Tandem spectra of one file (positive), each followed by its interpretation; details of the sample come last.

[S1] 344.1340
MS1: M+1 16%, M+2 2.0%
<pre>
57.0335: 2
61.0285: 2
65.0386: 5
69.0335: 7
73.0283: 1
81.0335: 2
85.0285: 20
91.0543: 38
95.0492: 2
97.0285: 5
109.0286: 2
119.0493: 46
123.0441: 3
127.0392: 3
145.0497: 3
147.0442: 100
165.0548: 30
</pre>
C15H22NO8+; most likely C15H18O8 as [M+NH4]+. No structure assigned. Likely class: Organooxygen compounds. RT 4.0 min. Energy setting: 60.
Assigned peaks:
  65.0386 = C5H5+
  69.0335 = C4H5O+
  85.0285 = C4H5O2+
  91.0543 = C7H7+
  97.0285 = C5H5O2+
  119.0493 = C8H7O+
  147.0442 = C9H7O2+
  165.0548 = C9H9O3+

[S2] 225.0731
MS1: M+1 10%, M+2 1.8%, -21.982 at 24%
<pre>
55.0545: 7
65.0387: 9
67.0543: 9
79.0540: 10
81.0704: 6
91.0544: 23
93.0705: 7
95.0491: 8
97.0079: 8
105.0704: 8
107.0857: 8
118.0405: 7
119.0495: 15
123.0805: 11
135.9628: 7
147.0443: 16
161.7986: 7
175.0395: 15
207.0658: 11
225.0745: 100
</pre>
The ion is C9H14NaO5+. This ion alone may not settle the call. RT 3.8 min. Energy setting: 60.
Assigned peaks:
  55.0545 = C4H7+
  65.0387 = C5H5+
  67.0543 = C5H7+
  79.0540 = C6H7+
  81.0704 = C6H9+
  91.0544 = C7H7+
  93.0705 = C7H9+
  95.0491 = C6H7O+
  105.0704 = C8H9+
  107.0857 = C8H11+
  118.0405 = C8H6O+•
  119.0495 = C8H7O+
  123.0805 = C8H11O+
  147.0443 = C9H7O2+ loss of H7NaO3
  225.0745 = C9H14NaO5+ precursor

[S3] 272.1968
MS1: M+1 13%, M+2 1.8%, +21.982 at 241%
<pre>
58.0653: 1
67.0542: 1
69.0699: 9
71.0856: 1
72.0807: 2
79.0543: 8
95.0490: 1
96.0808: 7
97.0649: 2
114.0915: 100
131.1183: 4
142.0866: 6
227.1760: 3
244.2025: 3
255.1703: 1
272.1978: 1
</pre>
C13H26N3O3+; most likely C13H25N3O3 as [M+H]+. No structure assigned. RT 3.8 min. Energy setting: 60.
Structure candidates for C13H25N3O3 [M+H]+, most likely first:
  NC(=O)CCCCCNC(=O)CCCCCNC=O (in silico) 0.12
  none of these 0.88
Assigned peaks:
  69.0699 = C5H9+
  79.0543 = C6H7+
  96.0808 = C6H10N+
  114.0915 = C6H12NO+
  142.0866 = C7H12NO2+
  272.1978 = C13H26N3O3+ precursor

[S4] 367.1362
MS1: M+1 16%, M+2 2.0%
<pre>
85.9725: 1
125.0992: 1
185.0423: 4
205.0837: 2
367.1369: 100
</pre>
The ion is C16H24NaO8+. RT 4.0 min. Energy setting: 60.
Assigned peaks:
  185.0423 = C6H10NaO5+
  205.0837 = C10H14NaO3+
  367.1369 = C16H24NaO8+ precursor

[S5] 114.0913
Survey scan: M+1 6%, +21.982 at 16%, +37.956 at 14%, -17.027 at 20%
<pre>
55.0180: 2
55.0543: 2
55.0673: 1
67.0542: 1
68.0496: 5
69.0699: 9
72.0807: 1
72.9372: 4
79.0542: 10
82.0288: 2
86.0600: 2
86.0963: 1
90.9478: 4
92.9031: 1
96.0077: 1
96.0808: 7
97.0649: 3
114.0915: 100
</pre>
The ion is C6H12NO+. RT 3.8 min. Energy setting: 60.
Assigned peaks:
  55.0180 = C3H3O+ loss of C3H9N
  55.0543 = C4H7+ loss of C2H5NO
  67.0542 = C5H7+ loss of CH5NO
  68.0496 = C4H6N+ loss of C2H6O
  69.0699 = C5H9+ loss of CH3NO
  72.0807 = C4H10N+ loss of C2H2O
  79.0542 = C6H7+ loss of H2O + NH3
  86.0600 = C4H8NO+ loss of C2H4
  86.0963 = C5H12N+ loss of CO
  96.0808 = C6H10N+ loss of H2O
  97.0649 = C6H9O+ loss of NH3
  114.0915 = C6H12NO+ precursor

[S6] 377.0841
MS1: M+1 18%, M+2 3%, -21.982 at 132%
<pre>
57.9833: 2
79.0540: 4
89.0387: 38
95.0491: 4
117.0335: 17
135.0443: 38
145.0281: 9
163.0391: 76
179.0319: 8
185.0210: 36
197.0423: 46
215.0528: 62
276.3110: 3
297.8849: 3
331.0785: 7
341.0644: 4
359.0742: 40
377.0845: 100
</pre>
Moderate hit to Chlorogenic Acid, O=C(C=Cc1ccc(O)c(O)c1)OC1CC(O)(C(=O)O)CC(O)C1O; C16H18O9 as [M+Na]+. The formula is firmer than the structure. Compound class: Organic oxygen compounds / Organooxygen compounds. RT 4.0 min. Energy setting: 60.
Assigned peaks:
  163.0391 = C9H7O3+
  179.0319 = C7H8NaO4+
  185.0210 = C9H6NaO3+
  197.0423 = C7H10NaO5+
  215.0528 = C7H12NaO6+
  359.0742 = C16H16NaO8+ loss of H2O
  377.0845 = C16H18NaO9+ precursor

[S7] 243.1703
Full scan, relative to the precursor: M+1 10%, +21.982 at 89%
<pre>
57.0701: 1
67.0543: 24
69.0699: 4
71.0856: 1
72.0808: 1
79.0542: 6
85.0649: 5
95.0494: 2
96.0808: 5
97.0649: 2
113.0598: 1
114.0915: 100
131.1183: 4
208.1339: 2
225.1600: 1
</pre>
C12H23N2O3+; most likely C12H22N2O3 as [M+H]+. No structure assigned. Likely class: Fatty Acyls. RT 3.7 min. Energy setting: 60.
Assigned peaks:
  67.0543 = C5H7+
  69.0699 = C5H9+
  79.0542 = C6H7+
  85.0649 = C5H9O+
  96.0808 = C6H10N+
  114.0915 = C6H12NO+

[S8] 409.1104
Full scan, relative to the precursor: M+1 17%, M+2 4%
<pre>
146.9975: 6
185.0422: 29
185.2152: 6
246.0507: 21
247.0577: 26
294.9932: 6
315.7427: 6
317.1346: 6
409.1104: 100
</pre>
C17H22NaO10+; most likely C17H22O10 as [M+Na]+. No structure assigned. Likely class: Organooxygen compounds. RT 4.1 min. Energy setting: 60.
Structure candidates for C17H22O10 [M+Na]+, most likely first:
  Sinapic acid O-glucoside, COc1cc(C=CC(=O)O)cc(OC)c1OC1OC(CO)C(O)C(O)C1O 0.48
  Sinapoylhexoside, COc1cc(C=CC(=O)OC2OC(CO)C(O)C(O)C2O)cc(OC)c1O 0.03
  none of these 0.49
Assigned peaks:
  185.0422 = C6H10NaO5+
  246.0507 = C11H11NaO5+•
  247.0577 = C11H12NaO5+
  409.1104 = C17H22NaO10+ precursor

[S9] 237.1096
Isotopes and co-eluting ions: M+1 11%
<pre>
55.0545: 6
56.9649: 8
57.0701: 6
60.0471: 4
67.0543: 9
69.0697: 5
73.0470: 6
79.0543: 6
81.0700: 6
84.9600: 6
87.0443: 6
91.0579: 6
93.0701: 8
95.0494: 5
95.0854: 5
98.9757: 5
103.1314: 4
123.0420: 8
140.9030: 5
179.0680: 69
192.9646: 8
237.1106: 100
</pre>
C11H18NaO4+; most likely C11H18O4 as [M+Na]+. No structure assigned. RT 4.1 min. Energy setting: 60.
Assigned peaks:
  55.0545 = C4H7+
  57.0701 = C4H9+
  67.0543 = C5H7+
  69.0697 = C5H9+
  79.0543 = C6H7+
  81.0700 = C6H9+
  87.0443 = C4H7O2+
  93.0701 = C7H9+
  95.0494 = C6H7O+
  95.0854 = C7H11+
  123.0420 = C5H8NaO2+
  179.0680 = C8H12NaO3+ loss of C3H6O
  237.1106 = C11H18NaO4+ precursor

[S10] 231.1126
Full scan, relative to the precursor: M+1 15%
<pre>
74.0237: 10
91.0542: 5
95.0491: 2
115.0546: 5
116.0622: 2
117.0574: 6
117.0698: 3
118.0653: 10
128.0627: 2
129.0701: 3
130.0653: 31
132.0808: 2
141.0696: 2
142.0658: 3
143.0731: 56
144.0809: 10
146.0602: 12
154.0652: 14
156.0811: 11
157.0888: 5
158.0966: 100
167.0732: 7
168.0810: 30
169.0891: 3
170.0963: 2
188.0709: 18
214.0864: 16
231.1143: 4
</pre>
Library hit: Tetrahydroharman-3-carboxylic acid; C13H14N2O2; [M+H]+; CC1NC(C(=O)O)Cc2c1[nH]c1ccccc21. (Alkaloids and derivatives > Harmala alkaloids). RT 4.0 min. Energy setting: 60.
Assigned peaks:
  74.0237 = C2H4NO2+
  115.0546 = C9H7+
  117.0698 = C9H9+
  118.0653 = C8H8N+
  130.0653 = C9H8N+ indolylmethyl (quinolinium)
  132.0808 = C9H10N+ loss of C4H5NO2
  141.0696 = C11H9+ loss of C2H6N2O2
  142.0658 = C10H8N+ loss of C3H7NO2
  143.0731 = C10H9N+•
  144.0809 = C10H10N+ loss of C3H5NO2
  146.0602 = C9H8NO+ loss of C4H7NO
  154.0652 = C11H8N+ loss of C2H7NO2
  156.0811 = C11H10N+ loss of C2H5NO2
  158.0966 = C11H12N+ loss of C2H3NO2
  168.0810 = C12H10N+ loss of CH5NO2
  170.0963 = C12H12N+ loss of CH3NO2
  188.0709 = C11H10NO2+ loss of C2H5N
  214.0864 = C13H12NO2+ loss of NH3
  231.1143 = C13H15N2O2+ precursor

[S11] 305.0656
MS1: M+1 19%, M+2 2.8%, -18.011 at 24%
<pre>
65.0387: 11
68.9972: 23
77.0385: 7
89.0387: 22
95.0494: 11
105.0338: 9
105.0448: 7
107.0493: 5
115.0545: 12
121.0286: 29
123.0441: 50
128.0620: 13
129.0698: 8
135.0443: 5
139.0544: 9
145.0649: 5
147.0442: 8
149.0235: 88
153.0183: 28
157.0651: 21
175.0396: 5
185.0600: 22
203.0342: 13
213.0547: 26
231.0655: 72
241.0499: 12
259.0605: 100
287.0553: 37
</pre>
Tentative: Taxifolin (C15H12O7, [M+H]+), O=C1c2c(O)cc(O)cc2OC(c2ccc(O)c(O)c2)C1O, or a close isomer. Alternative with the same formula: 2-(3,4-dihydroxyphenyl)-3,5,7-trihydroxy-2,3-dihydrochromen-4-one (O=C1C(O)c2c(O)cc(O)cc2OC1c1ccc(O)c(O)c1). (Phenylpropanoids and polyketides / Flavonoids). RT 3.7 min. Energy setting: 60.
Assigned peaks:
  65.0387 = C5H5+
  68.9972 = C3HO2+
  95.0494 = C6H7O+
  105.0338 = C7H5O+
  121.0286 = C7H5O2+
  123.0441 = C7H7O2+
  129.0698 = C10H9+
  135.0443 = C8H7O2+
  145.0649 = C10H9O+
  147.0442 = C9H7O2+
  149.0235 = C8H5O3+
  153.0183 = C7H5O4+
  157.0651 = C11H9O+
  175.0396 = C10H7O3+
  185.0600 = C12H9O2+
  203.0342 = C11H7O4+
  213.0547 = C13H9O3+ loss of C2H4O4
  231.0655 = C13H11O4+ loss of C2H2O3
  241.0499 = C14H9O4+ loss of CH2O2 + H2O
  259.0605 = C14H11O5+ loss of CH2O2
  287.0553 = C15H11O6+ loss of H2O

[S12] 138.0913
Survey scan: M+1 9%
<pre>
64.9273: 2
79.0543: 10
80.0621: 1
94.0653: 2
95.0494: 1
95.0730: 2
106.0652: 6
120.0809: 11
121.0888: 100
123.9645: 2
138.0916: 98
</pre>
The ion is C8H12NO+. RT 3.9 min. Energy setting: 60.
Structure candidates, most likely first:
  2,4,6-Trimethylpyridine 1-oxide, Cc1cc(C)[n+]([O-])c(C)c1 as [M+H]+ 0.17
  1-hydroxy-2,3,6-trimethylpyridin-1-ium, Cc1ccc(C)[n+](O)c1C as [M]+ 0.06
  none of these 0.77
Assigned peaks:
  79.0543 = C6H7+ loss of C2H5NO
  106.0652 = C7H8N+ loss of CH4O
  120.0809 = C8H10N+ loss of H2O
  121.0888 = C8H11N+•
  138.0916 = C8H12NO+ precursor

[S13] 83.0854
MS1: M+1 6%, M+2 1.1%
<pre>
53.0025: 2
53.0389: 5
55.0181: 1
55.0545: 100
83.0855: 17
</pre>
The ion is C6H11+. RT 3.8 min. Energy setting: 60.
Assigned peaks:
  53.0389 = C4H5+ loss of C2H6
  55.0545 = C4H7+ loss of C2H4
  83.0855 = C6H11+ precursor

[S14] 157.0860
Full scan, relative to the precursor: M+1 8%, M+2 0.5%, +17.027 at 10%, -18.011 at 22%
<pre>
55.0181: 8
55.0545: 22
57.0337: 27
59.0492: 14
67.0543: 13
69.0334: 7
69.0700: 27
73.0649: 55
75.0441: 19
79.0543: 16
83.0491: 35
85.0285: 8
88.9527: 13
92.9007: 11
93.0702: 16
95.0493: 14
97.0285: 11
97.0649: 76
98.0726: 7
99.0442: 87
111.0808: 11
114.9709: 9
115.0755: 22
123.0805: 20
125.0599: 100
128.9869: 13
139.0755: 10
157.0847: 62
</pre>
The ion is C8H13O3+. RT 3.9 min. Energy setting: 60.
Assigned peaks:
  55.0181 = C3H3O+
  55.0545 = C4H7+
  57.0337 = C3H5O+
  59.0492 = C3H7O+ loss of C5H6O2
  67.0543 = C5H7+ loss of C3H6O3
  69.0334 = C4H5O+ loss of C4H8O2
  69.0700 = C5H9+ loss of C3H4O3
  73.0649 = C4H9O+ loss of C4H4O2
  75.0441 = C3H7O2+ loss of C5H6O
  79.0543 = C6H7+ loss of C2H6O3
  83.0491 = C5H7O+ loss of C3H6O2
  85.0285 = C4H5O2+ loss of C4H8O
  93.0702 = C7H9+ loss of CH2O2 + H2O
  95.0493 = C6H7O+ loss of C2H6O2
  97.0285 = C5H5O2+ loss of C3H8O
  97.0649 = C6H9O+ loss of C2H4O2
  99.0442 = C5H7O2+ loss of C3H6O
  111.0808 = C7H11O+ loss of CH2O2
  115.0755 = C6H11O2+ loss of C2H2O
  125.0599 = C7H9O2+ loss of CH4O
  139.0755 = C8H11O2+ loss of H2O
  157.0847 = C8H13O3+ precursor

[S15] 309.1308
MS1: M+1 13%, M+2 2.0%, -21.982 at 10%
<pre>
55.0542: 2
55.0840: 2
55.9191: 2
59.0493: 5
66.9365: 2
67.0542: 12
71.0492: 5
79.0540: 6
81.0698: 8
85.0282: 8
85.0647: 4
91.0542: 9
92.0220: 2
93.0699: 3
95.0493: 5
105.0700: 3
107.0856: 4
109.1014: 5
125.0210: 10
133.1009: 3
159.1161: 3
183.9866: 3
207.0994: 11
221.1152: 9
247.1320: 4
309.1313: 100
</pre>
C14H22NaO6+; most likely C14H22O6 as [M+Na]+. No structure assigned. RT 4.1 min. Energy setting: 60.
Assigned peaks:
  55.0542 = C4H7+
  59.0493 = C3H7O+
  67.0542 = C5H7+
  71.0492 = C4H7O+
  79.0540 = C6H7+
  81.0698 = C6H9+
  85.0282 = C4H5O2+
  85.0647 = C5H9O+
  91.0542 = C7H7+
  93.0699 = C7H9+
  95.0493 = C6H7O+
  105.0700 = C8H9+
  107.0856 = C8H11+
  109.1014 = C8H13+
  125.0210 = C4H6NaO3+
  133.1009 = C10H13+
  159.1161 = C12H15+
  207.0994 = C10H16NaO3+
  221.1152 = C11H18NaO3+ loss of C3H4O3
  309.1313 = C14H22NaO6+ precursor

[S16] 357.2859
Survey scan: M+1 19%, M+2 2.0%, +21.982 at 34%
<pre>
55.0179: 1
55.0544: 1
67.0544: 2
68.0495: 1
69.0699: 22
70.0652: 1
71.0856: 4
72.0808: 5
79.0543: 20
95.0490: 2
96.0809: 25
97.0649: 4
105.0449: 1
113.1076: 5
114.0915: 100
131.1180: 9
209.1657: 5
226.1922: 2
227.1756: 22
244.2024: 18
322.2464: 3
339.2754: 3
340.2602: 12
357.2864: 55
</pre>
C18H37N4O3+; most likely C18H36N4O3 as [M+H]+. No structure assigned. RT 3.7 min. Energy setting: 60.
Structure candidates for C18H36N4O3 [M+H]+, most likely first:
  NCCCCCC(=O)NCCCCCC(=O)NCCCCCC(N)=O (in silico) 0.21
  none of these 0.79
Assigned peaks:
  69.0699 = C5H9+
  72.0808 = C4H10N+
  79.0543 = C6H7+
  96.0809 = C6H10N+
  97.0649 = C6H9O+
  113.1076 = C6H13N2+
  114.0915 = C6H12NO+
  131.1180 = C6H15N2O+
  209.1657 = C12H21N2O+
  227.1756 = C12H23N2O2+
  244.2024 = C12H26N3O2+
  340.2602 = C18H34N3O3+ loss of NH3
  357.2864 = C18H37N4O3+ precursor

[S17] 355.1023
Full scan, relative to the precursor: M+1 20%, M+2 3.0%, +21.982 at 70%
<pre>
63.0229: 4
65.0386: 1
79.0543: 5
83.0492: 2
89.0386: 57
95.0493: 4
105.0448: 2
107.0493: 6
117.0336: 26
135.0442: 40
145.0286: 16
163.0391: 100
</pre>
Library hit: Chlorogenic Acid; C16H18O9; [M+H]+; O=C(C=Cc1ccc(O)c(O)c1)OC1CC(O)(C(=O)O)CC(O)C1O. Ambiguous: Cryptochlorogenic acid (O=C(C=Cc1ccc(O)c(O)c1)OC1C(O)CC(O)(C(=O)O)CC1O) fits too. (Organooxygen compounds). RT 3.8 min. Energy setting: 60.
Assigned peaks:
  63.0229 = C5H3+
  65.0386 = C5H5+
  79.0543 = C6H7+
  83.0492 = C5H7O+
  89.0386 = C7H5+
  95.0493 = C6H7O+
  107.0493 = C7H7O+
  117.0336 = C8H5O+
  135.0442 = C8H7O2+
  145.0286 = C9H5O2+
  163.0391 = C9H7O3+

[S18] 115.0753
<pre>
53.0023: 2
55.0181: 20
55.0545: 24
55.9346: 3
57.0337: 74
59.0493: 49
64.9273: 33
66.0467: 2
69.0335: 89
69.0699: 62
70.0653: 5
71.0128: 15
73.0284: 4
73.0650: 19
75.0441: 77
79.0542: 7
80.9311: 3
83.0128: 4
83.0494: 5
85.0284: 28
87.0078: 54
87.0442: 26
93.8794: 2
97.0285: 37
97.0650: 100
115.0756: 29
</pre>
The ion is C6H11O2+. RT 3.9 min. Energy setting: 60.
Assigned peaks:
  55.0181 = C3H3O+ loss of C3H8O
  55.0545 = C4H7+ loss of C2H4O2
  57.0337 = C3H5O+ loss of C3H6O
  59.0493 = C3H7O+ loss of C3H4O
  69.0335 = C4H5O+ loss of C2H6O
  69.0699 = C5H9+ loss of CH2O2
  71.0128 = C3H3O2+ loss of C3H8
  73.0284 = C3H5O2+ loss of C3H6
  73.0650 = C4H9O+ loss of C2H2O
  75.0441 = C3H7O2+ loss of C3H4
  79.0542 = C6H7+ loss of 2 H2O
  83.0494 = C5H7O+ loss of CH4O
  85.0284 = C4H5O2+ loss of C2H6
  87.0442 = C4H7O2+ loss of C2H4
  97.0650 = C6H9O+ loss of H2O
  115.0756 = C6H11O2+ precursor

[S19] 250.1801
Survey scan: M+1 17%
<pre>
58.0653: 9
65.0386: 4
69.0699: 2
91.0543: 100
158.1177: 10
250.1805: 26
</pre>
C15H24NO2+; most likely C15H24NO2 as [M]+. No structure assigned. Likely class: Benzene and substituted derivatives. RT 3.9 min. Energy setting: 60.
Structure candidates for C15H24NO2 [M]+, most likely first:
  C[N+](C)(CCCCCC(=O)O)Cc1ccccc1 (in silico) 0.23
  none of these 0.77
Assigned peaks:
  58.0653 = C3H8N+
  65.0386 = C5H5+
  91.0543 = C7H7+
  158.1177 = C8H16NO2+ loss of C7H8
  250.1805 = C15H24NO2+ precursor

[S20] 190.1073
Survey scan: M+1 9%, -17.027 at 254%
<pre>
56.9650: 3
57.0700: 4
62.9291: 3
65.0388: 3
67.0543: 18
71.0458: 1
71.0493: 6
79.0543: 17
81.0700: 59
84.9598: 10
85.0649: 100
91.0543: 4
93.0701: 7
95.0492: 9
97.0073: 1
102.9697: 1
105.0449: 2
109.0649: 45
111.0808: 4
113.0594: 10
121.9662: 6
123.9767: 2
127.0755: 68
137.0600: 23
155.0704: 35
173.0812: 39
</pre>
The ion is C8H16NO4+. RT 3.7 min. Energy setting: 60.
Assigned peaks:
  67.0543 = C5H7+
  71.0493 = C4H7O+
  79.0543 = C6H7+
  81.0700 = C6H9+
  85.0649 = C5H9O+
  91.0543 = C7H7+ loss of CH9NO4
  93.0701 = C7H9+ loss of CH7NO4
  95.0492 = C6H7O+ loss of C2H9NO3
  109.0649 = C7H9O+ loss of CH7NO3
  113.0594 = C6H9O2+ loss of C2H7NO2
  127.0755 = C7H11O2+ loss of CH5NO2
  137.0600 = C8H9O2+ loss of 2 H2O + NH3
  155.0704 = C8H11O3+ loss of H2O + NH3
  173.0812 = C8H13O4+ loss of NH3

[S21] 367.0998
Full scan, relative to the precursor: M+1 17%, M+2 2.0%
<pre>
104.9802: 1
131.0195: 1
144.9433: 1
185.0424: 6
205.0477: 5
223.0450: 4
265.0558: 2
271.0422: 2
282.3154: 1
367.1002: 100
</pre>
C15H20NaO9+; most likely C15H20O9 as [M+Na]+. No structure assigned. RT 3.9 min. Energy setting: 60.
Assigned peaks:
  185.0424 = C6H10NaO5+
  205.0477 = C9H10NaO4+
  223.0450 = C7H11O8+
  265.0558 = C9H13O9+
  271.0422 = C9H12NaO8+ loss of C6H8O
  367.1002 = C15H20NaO9+ precursor

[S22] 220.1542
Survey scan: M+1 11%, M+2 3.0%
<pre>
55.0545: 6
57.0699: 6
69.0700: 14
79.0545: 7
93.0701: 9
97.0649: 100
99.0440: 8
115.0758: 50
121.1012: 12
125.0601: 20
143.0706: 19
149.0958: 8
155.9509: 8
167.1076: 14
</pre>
The ion is C10H22NO4+. RT 3.9 min. Energy setting: 60.
Assigned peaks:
  55.0545 = C4H7+
  57.0699 = C4H9+
  69.0700 = C5H9+
  79.0545 = C6H7+
  93.0701 = C7H9+
  97.0649 = C6H9O+
  99.0440 = C5H7O2+
  115.0758 = C6H11O2+
  121.1012 = C9H13+ loss of CH9NO4
  125.0601 = C7H9O2+ loss of C3H13NO2
  143.0706 = C7H11O3+ loss of C3H11NO
  149.0958 = C10H13O+ loss of H9NO3
  167.1076 = C10H15O2+ loss of 2 H2O + NH3

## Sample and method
Sample origin: Cormus domestica
Mass spectrometer: Thermo Q Exactive Orbitrap
Study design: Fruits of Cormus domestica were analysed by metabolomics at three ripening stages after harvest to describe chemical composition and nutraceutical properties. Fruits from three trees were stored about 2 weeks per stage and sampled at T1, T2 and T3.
Extract: ethanol:water 4:1
Method: positive mode, data-dependent top5 MS2
Time: T3 (ripening stage 3)
Material: fruit
Sample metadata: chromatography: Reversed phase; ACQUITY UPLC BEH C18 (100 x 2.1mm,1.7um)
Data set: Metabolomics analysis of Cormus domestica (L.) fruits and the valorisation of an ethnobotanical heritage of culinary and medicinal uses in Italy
